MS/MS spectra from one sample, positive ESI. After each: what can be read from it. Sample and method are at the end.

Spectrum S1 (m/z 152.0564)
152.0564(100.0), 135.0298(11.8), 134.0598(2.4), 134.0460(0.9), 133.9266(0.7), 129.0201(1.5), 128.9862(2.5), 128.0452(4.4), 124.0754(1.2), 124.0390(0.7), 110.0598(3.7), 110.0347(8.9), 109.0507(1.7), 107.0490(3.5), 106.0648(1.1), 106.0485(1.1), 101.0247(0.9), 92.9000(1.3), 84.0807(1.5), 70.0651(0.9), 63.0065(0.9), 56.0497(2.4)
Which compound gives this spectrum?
The ion is C5H6N5O+. Eluted at 1.0 min.
Peak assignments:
- 56.0497 = C3H6N+
- 109.0507 = C4H5N4+
- 110.0347 = C4H4N3O+
- 134.0460 = C5H4N5+
- 135.0298 = C5H3N4O+
- 152.0564 = C5H6N5O+ (precursor)

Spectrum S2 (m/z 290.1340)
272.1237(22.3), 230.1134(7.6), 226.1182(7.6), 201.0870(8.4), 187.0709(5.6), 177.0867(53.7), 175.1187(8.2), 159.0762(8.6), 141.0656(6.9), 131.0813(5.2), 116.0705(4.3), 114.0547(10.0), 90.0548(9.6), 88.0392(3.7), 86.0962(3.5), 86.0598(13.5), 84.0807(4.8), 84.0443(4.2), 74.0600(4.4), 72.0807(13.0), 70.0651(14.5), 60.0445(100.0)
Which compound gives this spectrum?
C11H20N3O6+; most likely C11H19N3O6 as [M+H]+. No structure assigned. Likely class: Polypeptides. Eluted at 1.2 min.
Ranked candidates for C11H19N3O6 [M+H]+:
- CC(=O)NC(C)C(=O)NC(CO)C(=O)NC(C)C(=O)O (in silico), p=22%
- none of these, p=78%
Peak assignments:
- 60.0445 = C2H6NO+
- 70.0651 = C4H8N+
- 72.0807 = C4H10N+
- 74.0600 = C3H8NO+
- 84.0443 = C4H6NO+
- 84.0807 = C5H10N+
- 86.0598 = C4H8NO+
- 90.0548 = C3H8NO2+
- 114.0547 = C5H8NO2+
- 116.0705 = C5H10NO2+
- 131.0813 = C5H11N2O2+
- 141.0656 = C6H9N2O2+
- 159.0762 = C6H11N2O3+
- 177.0867 = C6H13N2O4+
- 187.0709 = C7H11N2O4+
- 201.0870 = C8H13N2O4+
- 226.1182 = C10H16N3O3+
- 230.1134 = C9H16N3O4+
- 272.1237 = C11H18N3O5+

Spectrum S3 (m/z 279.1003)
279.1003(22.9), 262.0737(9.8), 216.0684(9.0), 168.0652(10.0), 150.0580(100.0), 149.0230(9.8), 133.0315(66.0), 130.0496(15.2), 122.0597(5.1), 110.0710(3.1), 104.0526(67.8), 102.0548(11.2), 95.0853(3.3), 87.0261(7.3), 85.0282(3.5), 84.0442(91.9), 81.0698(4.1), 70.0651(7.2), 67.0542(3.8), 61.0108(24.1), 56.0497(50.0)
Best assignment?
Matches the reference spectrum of gamma-Glutamylmethionine. Formula C10H18N2O5S, ion [M+H]+, structure CSCCC(N=C(O)CCC(N)C(=O)O)C(=O)O. (Carboxylic acids and derivatives). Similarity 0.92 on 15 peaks. Eluted at 1.3 min.
Peak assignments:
- 56.0497 = C3H6N+
- 61.0108 = C2H5S+
- 84.0442 = C4H6NO+
- 85.0282 = C4H5O2+
- 87.0261 = C4H7S+
- 102.0548 = C4H8NO2+
- 104.0526 = C4H10NS+
- 122.0597 = C7H8NO+
- 130.0496 = C5H8NO3+
- 133.0315 = C5H9O2S+
- 150.0580 = C5H12NO2S+
- 168.0652 = C8H10NO3+
- 216.0684 = C9H14NO3S+
- 262.0737 = C10H16NO5S+
- 279.1003 = C10H19N2O5S+ (precursor)

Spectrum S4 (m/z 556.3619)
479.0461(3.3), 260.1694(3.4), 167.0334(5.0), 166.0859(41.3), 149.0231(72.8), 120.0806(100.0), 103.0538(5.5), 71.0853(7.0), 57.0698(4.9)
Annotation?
Tentative composition C33H50NO6+. Eluted at 1.4 min.
Peak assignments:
- 57.0698 = C4H9+
- 71.0853 = C5H11+
- 103.0538 = C8H7+
- 120.0806 = C8H10N+
- 149.0231 = C8H5O3+
- 166.0859 = C9H12NO2+
- 167.0334 = C8H7O4+

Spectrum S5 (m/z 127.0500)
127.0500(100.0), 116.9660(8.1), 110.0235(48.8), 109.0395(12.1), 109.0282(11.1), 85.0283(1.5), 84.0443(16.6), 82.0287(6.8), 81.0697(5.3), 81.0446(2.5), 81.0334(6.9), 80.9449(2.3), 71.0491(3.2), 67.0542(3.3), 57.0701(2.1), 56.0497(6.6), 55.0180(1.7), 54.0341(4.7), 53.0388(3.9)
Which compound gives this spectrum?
[M+H]+ of C5H6N2O2. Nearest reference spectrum Thymine, c1(O)nc(O)ncc1C; the fit is partial, so an isomer is as likely. Compound class: Organoheterocyclic compounds / Diazines. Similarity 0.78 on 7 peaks. Eluted at 1.7 min.
Peak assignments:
- 54.0341 = C3H4N+
- 56.0497 = C3H6N+
- 81.0446 = C4H5N2+
- 82.0287 = C4H4NO+
- 84.0443 = C4H6NO+
- 109.0395 = C5H5N2O+
- 110.0235 = C5H4NO2+
- 127.0500 = C5H7N2O2+ (precursor)

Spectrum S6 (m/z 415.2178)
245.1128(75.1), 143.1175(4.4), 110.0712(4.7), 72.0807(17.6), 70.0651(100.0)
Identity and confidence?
C18H31N4O7+; most likely C18H30N4O7 as [M+H]+. No structure assigned. Likely class: Polypeptides. Eluted at 1.8 min.
Ranked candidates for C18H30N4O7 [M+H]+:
- CC(C)CC(N)C(=O)NCC(=O)N1CCCC1C(=O)NC(CCC(=O)O)C(=O)O (in silico), p=6%
- CCC(C)C(N)C(=O)NCC(=O)N1CCCC1C(=O)NC(CCC(=O)O)C(=O)O (in silico), p=4%
- none of these, p=90%
Peak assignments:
- 70.0651 = C4H8N+
- 72.0807 = C4H10N+
- 110.0712 = C5H8N3+
- 143.1175 = C7H15N2O+
- 245.1128 = C10H17N2O5+

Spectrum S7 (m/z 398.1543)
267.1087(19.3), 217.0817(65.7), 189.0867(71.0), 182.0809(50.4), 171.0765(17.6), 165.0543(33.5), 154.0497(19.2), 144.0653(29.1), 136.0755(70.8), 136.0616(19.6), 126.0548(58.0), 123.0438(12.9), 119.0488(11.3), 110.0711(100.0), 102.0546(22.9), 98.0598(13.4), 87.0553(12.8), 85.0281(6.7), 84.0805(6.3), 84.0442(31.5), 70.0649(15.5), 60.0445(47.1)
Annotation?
C17H24N3O8+; most likely C17H23N3O8 as [M+H]+. No structure assigned. Eluted at 1.8 min.
Ranked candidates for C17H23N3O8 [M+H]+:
- Glu-Ser-Tyr, NC(CCC(=O)O)C(=O)NC(CO)C(=O)NC(Cc1ccc(O)cc1)C(=O)O, p=30%
- Ser-Glu-Tyr, NC(CO)C(=O)NC(CCC(=O)O)C(=O)NC(Cc1ccc(O)cc1)C(=O)O, p=3%
- none of these, p=67%
Peak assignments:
- 60.0445 = C2H6NO+
- 70.0649 = C4H8N+
- 84.0442 = C4H6NO+
- 84.0805 = C5H10N+
- 85.0281 = C4H5O2+
- 87.0553 = C3H7N2O+
- 98.0598 = C5H8NO+
- 102.0546 = C4H8NO2+
- 110.0711 = C5H8N3+
- 119.0488 = C8H7O+
- 123.0438 = C7H7O2+
- 126.0548 = C6H8NO2+
- 136.0755 = C8H10NO+
- 144.0653 = C6H10NO3+
- 154.0497 = C7H8NO3+
- 165.0543 = C9H9O3+
- 171.0765 = C7H11N2O3+
- 182.0809 = C9H12NO3+
- 189.0867 = C7H13N2O4+
- 217.0817 = C8H13N2O5+
- 267.1087 = C13H17NO5+•

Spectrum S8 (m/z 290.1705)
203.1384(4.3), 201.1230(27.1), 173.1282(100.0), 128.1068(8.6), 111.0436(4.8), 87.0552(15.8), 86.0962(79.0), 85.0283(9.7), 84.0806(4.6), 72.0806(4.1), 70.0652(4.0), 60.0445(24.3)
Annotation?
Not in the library, but it fragments like Ser-Ile (CCC(C)C(NC(=O)C(N)CO)C(=O)O) offset by +71.0371 = +C3H5NO. Ion C12H24N3O5+, neutral C12H23N3O5. The scaffold is a hypothesis. Eluted at 2.0 min.
Peak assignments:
- 60.0445 = C2H6NO+
- 70.0652 = C4H8N+
- 72.0806 = C4H10N+
- 84.0806 = C5H10N+
- 86.0962 = C5H12N+
- 87.0552 = C3H7N2O+
- 128.1068 = C7H14NO+
- 173.1282 = C8H17N2O2+
- 201.1230 = C9H17N2O3+
- 203.1384 = C9H19N2O3+

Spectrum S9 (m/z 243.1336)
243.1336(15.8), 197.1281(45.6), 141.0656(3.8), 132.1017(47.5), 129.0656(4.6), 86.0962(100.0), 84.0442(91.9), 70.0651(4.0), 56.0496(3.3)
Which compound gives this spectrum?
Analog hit: Pyroglutamylvaline | CC(C)C(NC(=O)C1CCC(=O)N1)C(=O)O | [M+H]+ | delta +14.0157 | +CH2. Likely C11H18N2O4, observed as [M+H]+. Most simply one more CH2 (methylated form or homolog), position undetermined. Treat the relationship as a lead only. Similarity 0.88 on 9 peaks. Eluted at 2.0 min.
Peak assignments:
- 56.0496 = C3H6N+
- 70.0651 = C4H8N+
- 84.0442 = C4H6NO+
- 86.0962 = C5H12N+
- 129.0656 = C5H9N2O2+
- 132.1017 = C6H14NO2+
- 197.1281 = C10H17N2O2+
- 243.1336 = C11H19N2O4+ (precursor)

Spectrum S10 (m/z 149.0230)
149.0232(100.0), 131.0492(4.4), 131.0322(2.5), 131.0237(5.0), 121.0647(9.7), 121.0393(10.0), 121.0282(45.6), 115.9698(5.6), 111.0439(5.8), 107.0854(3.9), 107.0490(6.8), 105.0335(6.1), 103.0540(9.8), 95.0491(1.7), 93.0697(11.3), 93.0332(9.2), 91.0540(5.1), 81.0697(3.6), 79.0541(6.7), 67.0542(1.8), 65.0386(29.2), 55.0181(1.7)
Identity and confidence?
The ion is C8H5O3+. Eluted at 2.4 min.
Peak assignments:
- 65.0386 = C5H5+
- 93.0332 = C6H5O+
- 105.0335 = C7H5O+
- 121.0282 = C7H5O2+
- 149.0232 = C8H5O3+ (precursor)

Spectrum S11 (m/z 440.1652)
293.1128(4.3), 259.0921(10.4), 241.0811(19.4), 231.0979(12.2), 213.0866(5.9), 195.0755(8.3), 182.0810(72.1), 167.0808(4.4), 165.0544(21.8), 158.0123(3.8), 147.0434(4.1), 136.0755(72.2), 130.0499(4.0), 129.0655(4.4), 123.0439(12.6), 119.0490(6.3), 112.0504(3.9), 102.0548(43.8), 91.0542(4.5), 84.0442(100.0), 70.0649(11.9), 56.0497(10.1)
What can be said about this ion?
C19H26N3O9+; most likely C19H25N3O9 as [M+H]+. No structure assigned. Likely class: Carboxylic acids and derivatives. Eluted at 2.5 min.
Ranked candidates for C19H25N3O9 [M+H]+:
- NC(CCC(=O)NC(CCC(=O)NC(Cc1ccc(O)cc1)C(=O)O)C(=O)O)C(=O)O (in silico), p=15%
- NC(CCC(=O)NC(CCC(=O)O)C(=O)NC(Cc1ccc(O)cc1)C(=O)O)C(=O)O (in silico), p=3%
- none of these, p=82%
Peak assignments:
- 56.0497 = C3H6N+
- 70.0649 = C4H8N+
- 84.0442 = C4H6NO+
- 91.0542 = C7H7+
- 102.0548 = C4H8NO2+
- 119.0490 = C8H7O+
- 123.0439 = C7H7O2+
- 129.0655 = C5H9N2O2+
- 136.0755 = C8H10NO+
- 147.0434 = C9H7O2+
- 165.0544 = C9H9O3+
- 167.0808 = C8H11N2O2+
- 182.0810 = C9H12NO3+
- 195.0755 = C9H11N2O3+
- 213.0866 = C9H13N2O4+
- 231.0979 = C9H15N2O5+
- 241.0811 = C10H13N2O5+
- 259.0921 = C10H15N2O6+
- 293.1128 = C14H17N2O5+

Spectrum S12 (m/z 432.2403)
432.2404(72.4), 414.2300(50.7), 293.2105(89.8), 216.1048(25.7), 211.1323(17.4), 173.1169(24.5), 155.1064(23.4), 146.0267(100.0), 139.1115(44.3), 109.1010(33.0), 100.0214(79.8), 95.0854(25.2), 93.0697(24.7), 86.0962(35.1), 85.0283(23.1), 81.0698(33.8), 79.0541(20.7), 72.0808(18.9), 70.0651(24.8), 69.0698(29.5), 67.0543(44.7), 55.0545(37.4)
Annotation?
Ion C21H38NO6S+; neutral C21H37NO6S, RDBE 4; structure open. Eluted at 3.0 min.
Peak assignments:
- 55.0545 = C4H7+
- 67.0543 = C5H7+
- 69.0698 = C5H9+
- 70.0651 = C4H8N+
- 72.0808 = C4H10N+
- 79.0541 = C6H7+
- 81.0698 = C6H9+
- 85.0283 = C4H5O2+
- 86.0962 = C5H12N+
- 93.0697 = C7H9+
- 95.0854 = C7H11+
- 100.0214 = C4H6NS+
- 109.1010 = C8H13+
- 139.1115 = C9H15O+
- 146.0267 = C5H8NO2S+
- 155.1064 = C9H15O2+
- 173.1169 = C9H17O3+
- 211.1323 = C12H19O3+
- 216.1048 = C10H18NO2S+
- 293.2105 = C18H29O3+
- 414.2300 = C21H36NO5S+
- 432.2404 = C21H38NO6S+ (precursor)

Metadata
Instrument: Q Exactive
This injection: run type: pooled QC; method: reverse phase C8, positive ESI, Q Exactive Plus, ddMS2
Project: Mice GIMap Large-Intestine Positive
